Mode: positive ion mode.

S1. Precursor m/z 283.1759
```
89.0599 = 1000 C4H9O2+
133.0860 = 329 C6H13O3+
177.1123 = 56 C8H17O4+
283.1765 = 40 precursor
```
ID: Neutral formula C12H26O7 ([M+H]+); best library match Hexaethylene glycol, SMILES OCCOCCOCCOCCOCCOCCO. It comes off at 100 s.

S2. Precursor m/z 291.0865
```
139.0390 = 1000 C7H7O3+
123.0441 = 546 C7H7O2+
147.0441 = 231 C9H7O2+
165.0547 = 161 C9H9O3+
207.0653 = 120 C11H11O4+
161.0597 = 72 C10H9O2+
291.0865 = 57 precursor
179.0702 = 42 C10H11O3+
```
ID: epicatechin, C15H14O6, [M+H]+, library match (level 2). SMILES Oc1cc(O)c2c(c1)OC(c1ccc(O)c(O)c1)C(O)C2 Could also be 3`,4,4`,5,7-Pentahydroxyflavan (Oc1cc(O)c2c(c1)OC(c1ccc(O)c(O)c1)CC2O). Class: Flavonoids. It comes off at 101 s.

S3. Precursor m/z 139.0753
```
139.0753 = 1000 precursor
121.0648 = 943 C8H9O+
93.0699 = 227 C7H9+
111.0441 = 199 C6H7O2+
82.9894 = 182
111.0804 = 180 C7H11O+
97.0648 = 146 C6H9O+
91.0544 = 114 C7H7+
95.0491 = 109 C6H7O+
83.0494 = 56 C5H7O+
```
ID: The ion is C8H11O2+. It comes off at 101 s.
Candidates for C8H10O2 [M+H]+, with the chance of each: 8-hydroxyocta-2,4,6-trienal, O=CC=CC=CC=CCO 15%; octa-4,6-diene-2,3-dione, CC=CC=CC(=O)C(C)=O 3%; other 82%

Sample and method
Source given for the study: Homo sapiens
MS platform: Q Exactive
Material: surface swab
Extract: ethanol
Setting: house
Data set: Homechem LCMS data
